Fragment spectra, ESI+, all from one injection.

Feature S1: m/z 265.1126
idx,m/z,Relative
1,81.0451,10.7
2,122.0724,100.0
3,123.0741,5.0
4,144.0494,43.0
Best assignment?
Thiamine, C12H17N4OS, [M]+, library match (level 2). SMILES Cc1ncc(C[n+]2csc(CCO)c2C)c(=N)[nH]1. Belongs to Diazines. Eluted at 0.3 min.
Peak formulas, by exact mass: 81.0451 C4H5N2+; 122.0724 C6H8N3+ (*Cc1cnc(C)[nH]c1=N); 144.0494 C6H10NOS+

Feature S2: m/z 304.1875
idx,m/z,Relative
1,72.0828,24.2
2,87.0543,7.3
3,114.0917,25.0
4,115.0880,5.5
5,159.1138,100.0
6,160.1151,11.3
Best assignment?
C13H26N3O5+; most likely C13H25N3O5 as [M+H]+. No structure assigned. Eluted at 0.8 min.
Structure candidates for C13H25N3O5 [M+H]+, most likely first: Ser-Val-Val, CC(C)C(NC(=O)C(NC(=O)C(N)CO)C(C)C)C(=O)O 0.49; Val-Ser-Val, CC(C)C(N)C(=O)NC(CO)C(=O)NC(C(=O)O)C(C)C 0.05; something else 0.46
Peak formulas, by exact mass: 114.0917 C6H12NO+; 115.0880 C5H11N2O+; 159.1138 C7H15N2O2+

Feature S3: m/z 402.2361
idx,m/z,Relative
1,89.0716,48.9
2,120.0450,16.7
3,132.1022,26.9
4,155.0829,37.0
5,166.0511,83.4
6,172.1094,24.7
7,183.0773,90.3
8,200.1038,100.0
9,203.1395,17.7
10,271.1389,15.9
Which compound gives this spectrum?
C17H32N5O6+; most likely C17H31N5O6 as [M+H]+. No structure assigned. Eluted at 0.9 min.
Peak formulas, by exact mass: 89.0716 C3H9N2O+; 120.0450 C7H6NO+; 132.1022 C6H14NO2+; 155.0829 C7H11N2O2+; 166.0511 C8H8NO3+; 172.1094 C7H14N3O2+; 183.0773 C8H11N2O3+; 200.1038 C8H14N3O3+; 203.1395 C9H19N2O3+

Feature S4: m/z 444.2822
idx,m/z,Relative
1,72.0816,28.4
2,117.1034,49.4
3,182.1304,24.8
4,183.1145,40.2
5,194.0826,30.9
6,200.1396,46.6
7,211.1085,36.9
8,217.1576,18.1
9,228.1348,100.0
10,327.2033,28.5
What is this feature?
C20H38N5O6+; most likely C20H37N5O6 as [M+H]+. No structure assigned. Eluted at 2.5 min.
Structure candidates for C20H37N5O6 [M+H]+, most likely first: CC(C)C(N)C(=O)NC(CCC(N)=O)C(=O)NC(C(=O)NC(C(=O)O)C(C)C)C(C)C (in silico) 0.17; something else 0.83
Peak formulas, by exact mass: 72.0816 C4H10N+; 117.1034 C5H13N2O+; 182.1304 C9H16N3O+; 183.1145 C9H15N2O2+; 194.0826 C10H12NO3+; 200.1396 C9H18N3O2+; 211.1085 C10H15N2O3+; 217.1576 C10H21N2O3+; 228.1348 C10H18N3O3+; 327.2033 C15H27N4O4+

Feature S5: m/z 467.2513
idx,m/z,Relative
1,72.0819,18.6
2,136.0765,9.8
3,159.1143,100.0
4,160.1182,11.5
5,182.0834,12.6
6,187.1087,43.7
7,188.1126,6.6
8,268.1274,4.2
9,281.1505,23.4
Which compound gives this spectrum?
C22H35N4O7+; most likely C22H34N4O7 as [M+H]+. No structure assigned. Class: Polypeptides. Eluted at 2.5 min.
Structure candidates for C22H34N4O7 [M+H]+, most likely first: CC(C)C(NC(=O)C(N)CO)C(=O)NC(C(=O)NC(Cc1ccc(O)cc1)C(=O)O)C(C)C (in silico) 0.14; something else 0.86
Peak formulas, by exact mass: 72.0819 C4H10N+; 136.0765 C8H10NO+; 159.1143 C7H15N2O2+; 182.0834 C9H12NO3+; 187.1087 C8H15N2O3+; 281.1505 C14H21N2O4+

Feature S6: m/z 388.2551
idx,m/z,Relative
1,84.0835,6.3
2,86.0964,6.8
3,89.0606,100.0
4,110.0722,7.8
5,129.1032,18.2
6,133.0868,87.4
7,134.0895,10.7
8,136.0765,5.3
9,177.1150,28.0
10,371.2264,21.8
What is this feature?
The ion is C16H38NO9+. Class: Organooxygen compounds. Eluted at 2.8 min.
Peak formulas, by exact mass: 89.0606 C4H9O2+; 133.0868 C6H13O3+; 177.1150 C11H15NO+•

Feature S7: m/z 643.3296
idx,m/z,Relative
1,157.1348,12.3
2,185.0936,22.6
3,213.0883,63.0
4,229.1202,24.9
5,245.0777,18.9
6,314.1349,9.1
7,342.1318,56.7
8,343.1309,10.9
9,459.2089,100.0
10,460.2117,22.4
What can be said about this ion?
C28H47N6O11+; most likely C28H46N6O11 as [M+H]+. No structure assigned. Class: Polypeptides. Eluted at 3.0 min.
Peak formulas, by exact mass: 157.1348 C8H17N2O+; 185.0936 C8H13N2O3+; 245.0777 C9H13N2O6+

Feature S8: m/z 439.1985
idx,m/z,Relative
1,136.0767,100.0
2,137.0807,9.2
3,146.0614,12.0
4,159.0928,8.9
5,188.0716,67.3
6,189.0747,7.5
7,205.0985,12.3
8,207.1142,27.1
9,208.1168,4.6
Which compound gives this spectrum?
C23H27N4O5+; most likely C23H26N4O5 as [M+H]+. No structure assigned. Class: Polypeptides. Eluted at 3.1 min.
Structure candidates for C23H26N4O5 [M+H]+, most likely first: CC(N)C(=O)NC(Cc1ccc(O)cc1)C(=O)NC(Cc1c[nH]c2ccccc12)C(=O)O 0.44; something else 0.56
Peak formulas, by exact mass: 136.0767 C8H10NO+; 146.0614 C9H8NO+; 159.0928 C10H11N2+; 188.0716 C11H10NO2+; 205.0985 C11H13N2O2+; 207.1142 C11H15N2O2+

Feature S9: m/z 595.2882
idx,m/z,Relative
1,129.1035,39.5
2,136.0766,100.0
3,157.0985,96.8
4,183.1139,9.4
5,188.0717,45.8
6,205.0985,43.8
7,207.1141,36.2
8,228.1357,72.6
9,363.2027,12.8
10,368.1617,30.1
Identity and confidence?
C30H39N6O7+; most likely C30H38N6O7 as [M+H]+. No structure assigned. Class: Polypeptides. Eluted at 3.4 min.
Peak formulas, by exact mass: 129.1035 C6H13N2O+; 136.0766 C8H10NO+; 157.0985 C7H13N2O2+; 183.1139 C9H15N2O2+; 188.0717 C11H10NO2+; 205.0985 C11H13N2O2+; 207.1141 C11H15N2O2+; 228.1357 C10H18N3O3+

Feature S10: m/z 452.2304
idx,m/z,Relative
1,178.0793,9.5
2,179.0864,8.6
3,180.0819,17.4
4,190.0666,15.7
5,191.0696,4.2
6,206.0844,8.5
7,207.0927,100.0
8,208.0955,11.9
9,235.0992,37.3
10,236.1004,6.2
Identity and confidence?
Neutral formula C24H29N5O4 ([M+H]+); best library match Valeryl-4-hydroxyvalsartan, SMILES CC(O)CCC(=O)N(Cc1ccc(-c2ccccc2-c2nn[nH]n2)cc1)C(C(=O)O)C(C)C. Belongs to Organic acids and derivatives > Carboxylic acids and derivatives. Eluted at 4.4 min.
Peak formulas, by exact mass: 179.0864 C14H11+; 180.0819 C13H10N+; 190.0666 C14H8N+; 207.0927 C14H11N2+

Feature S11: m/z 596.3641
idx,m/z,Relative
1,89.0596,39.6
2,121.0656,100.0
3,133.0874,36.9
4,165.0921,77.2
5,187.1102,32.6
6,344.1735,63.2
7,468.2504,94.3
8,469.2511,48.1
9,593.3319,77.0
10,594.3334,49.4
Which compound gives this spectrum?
The ion is C28H54NO12+. Class: Phenol ethers. Eluted at 4.5 min.
Peak formulas, by exact mass: 89.0596 C4H9O2+; 121.0656 C8H9O+; 133.0874 C6H13O3+; 165.0921 C10H13O2+; 468.2504 C20H38NO11+

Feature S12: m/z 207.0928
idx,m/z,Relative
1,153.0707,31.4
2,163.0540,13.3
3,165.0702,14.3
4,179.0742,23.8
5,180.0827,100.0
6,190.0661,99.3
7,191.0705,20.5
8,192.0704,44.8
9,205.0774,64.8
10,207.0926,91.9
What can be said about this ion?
The ion is C14H11N2+. Eluted at 5.4 min.
Peak formulas, by exact mass: 153.0707 C12H9+ (C2H2N2 lost); 165.0702 C13H9+ (CH2N2 lost); 179.0742 C13H9N+•; 180.0827 C13H10N+ (HCN lost); 190.0661 C14H8N+ (NH3 lost); 192.0704 C13H8N2+•; 207.0926 C14H11N2+ (precursor)

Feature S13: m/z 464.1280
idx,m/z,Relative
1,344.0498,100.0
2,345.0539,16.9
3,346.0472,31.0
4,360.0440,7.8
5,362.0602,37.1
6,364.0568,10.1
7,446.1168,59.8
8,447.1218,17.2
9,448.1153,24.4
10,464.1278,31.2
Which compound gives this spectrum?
C23H24ClFNO6+; most likely C23H23ClFNO6 as [M+H]+. No structure assigned. Class: Quinolines and derivatives. Eluted at 5.5 min.
Structure candidates for C23H23ClFNO6 [M+H]+, most likely first: COc1cc2c(cc1Cc1cccc(Cl)c1F)c(=O)c(C(=O)O)cn2C(CO)C(C)CO (in silico) 0.18; COc1cc(Cc2cccc(Cl)c2F)c2c(c1)N(C(CO)C(C)C)C(=O)C(C(=O)O)C2=O 0.03; something else 0.79
Peak formulas, by exact mass: 346.0472 C21H10ClFNO+; 360.0440 C18H12ClFNO4+; 364.0568 C21H12ClFNO2+; 446.1168 C23H22ClFNO5+ (H2O lost); 464.1278 C23H24ClFNO6+ (precursor)

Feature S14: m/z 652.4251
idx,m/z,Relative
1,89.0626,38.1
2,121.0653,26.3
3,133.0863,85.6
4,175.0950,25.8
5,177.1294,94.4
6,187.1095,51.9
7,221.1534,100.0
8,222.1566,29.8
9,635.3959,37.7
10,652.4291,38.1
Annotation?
The ion is C32H62NO12+. Eluted at 5.6 min.
Peak formulas, by exact mass: 121.0653 C8H9O+; 133.0863 C6H13O3+; 177.1294 C12H17O+; 221.1534 C14H21O2+; 652.4291 C32H62NO12+ (precursor)

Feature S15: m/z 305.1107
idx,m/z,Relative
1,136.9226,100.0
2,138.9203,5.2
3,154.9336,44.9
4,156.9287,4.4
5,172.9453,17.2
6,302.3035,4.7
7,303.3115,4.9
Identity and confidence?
No annotation. Eluted at 5.8 min.

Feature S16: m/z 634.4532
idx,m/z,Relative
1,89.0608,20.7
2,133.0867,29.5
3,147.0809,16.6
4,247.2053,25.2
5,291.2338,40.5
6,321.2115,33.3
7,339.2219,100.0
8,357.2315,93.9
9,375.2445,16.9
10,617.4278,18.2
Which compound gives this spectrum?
The ion is C33H64NO10+. Eluted at 7.0 min.
Peak formulas, by exact mass: 89.0608 C4H9O2+; 133.0867 C6H13O3+; 147.0809 C10H11O+; 291.2338 C19H31O2+; 321.2115 C22H27NO+•; 339.2219 C22H29NO2+•; 357.2315 C19H33O6+; 617.4278 C33H61O10+ (NH3 lost)

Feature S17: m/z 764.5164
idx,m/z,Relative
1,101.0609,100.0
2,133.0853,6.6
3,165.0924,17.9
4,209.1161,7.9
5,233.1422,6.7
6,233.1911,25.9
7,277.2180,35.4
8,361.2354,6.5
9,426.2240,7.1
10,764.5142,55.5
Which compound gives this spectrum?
C39H74NO13+; most likely C39H70O13 as [M+NH4]+. No structure assigned. Eluted at 7.3 min.
Structure candidates for C39H70O13 [M+NH4]+, most likely first: CCCCCCCCc1ccc(OCCOCCOCCOCCOCCOCCOCCOCCOCCOCCOCCOC(=O)CC)cc1 (in silico) 0.08; CCCCCCCCc1ccc(OCCOCCOCCOCCOCCOCCOCCOCCOCCOCCOCCC(=O)OCC)cc1 0.08; CCC(=O)OCCOCCOCCOCCOCCOCCOCCOCCOCCOCCOCCOc1ccc(C(C)(C)CC(C)(C)C)cc1 (in silico) 0.05; something else 0.79
Peak formulas, by exact mass: 101.0609 C5H9O2+; 165.0924 C10H13O2+; 233.1911 C16H25O+; 277.2180 C18H29O2+; 764.5142 C39H74NO13+ (precursor)

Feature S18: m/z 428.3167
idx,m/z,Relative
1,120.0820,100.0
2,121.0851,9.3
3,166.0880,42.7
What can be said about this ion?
Lipid FA 18:2 amide of phenylalanine (C27H41NO3, [M+H]+), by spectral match. Double-bond position and branching are not determined. Belongs to N-acyl amide. Eluted at 7.9 min.
Peak formulas, by exact mass: 120.0820 C8H10N+; 166.0880 C9H12NO2+

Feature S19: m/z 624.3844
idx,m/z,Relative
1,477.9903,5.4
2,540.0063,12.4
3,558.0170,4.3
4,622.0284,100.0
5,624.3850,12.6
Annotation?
Unassigned. Eluted at 8.0 min.

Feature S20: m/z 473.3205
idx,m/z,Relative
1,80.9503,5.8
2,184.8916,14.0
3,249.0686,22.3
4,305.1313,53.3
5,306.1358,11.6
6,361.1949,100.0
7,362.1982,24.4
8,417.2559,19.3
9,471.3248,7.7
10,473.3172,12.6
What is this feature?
C29H46O3P+; most likely C29H45O3P as [M+H]+. No structure assigned. Class: Benzene and substituted derivatives. Eluted at 9.0 min.
Structure candidates for C29H45O3P [M+H]+, most likely first: CC(C)(C)c1ccc(OP(C)(=O)Oc2ccc(C(C)(C)C)cc2C(C)(C)C)c(C(C)(C)C)c1 0.25; bis(2,4-ditert-butylphenyl) methyl phosphite, COP(Oc1ccc(C(C)(C)C)cc1C(C)(C)C)Oc1ccc(C(C)(C)C)cc1C(C)(C)C 0.14; Cc1cc(C(C)(C)C)c(OP(O)Oc2ccc(C(C)(C)C)cc2C(C)(C)C)c(C(C)(C)C)c1 0.11; something else 0.50
Peak formulas, by exact mass: 249.0686 C13H14O3P+; 305.1313 C17H22O3P+; 361.1949 C21H30O3P+; 417.2559 C25H38O3P+ (C4H8 lost); 473.3172 C29H46O3P+ (precursor)

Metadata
Organism: Homo sapiens
Mass spectrometer: maXis
Preparation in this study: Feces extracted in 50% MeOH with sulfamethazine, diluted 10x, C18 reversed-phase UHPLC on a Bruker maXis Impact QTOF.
Treatment: no buffer
Material: feces
Extract: 50% methanol
Clinical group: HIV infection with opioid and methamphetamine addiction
Method: C18 RP-UHPLC, Bruker maXis Impact
Title: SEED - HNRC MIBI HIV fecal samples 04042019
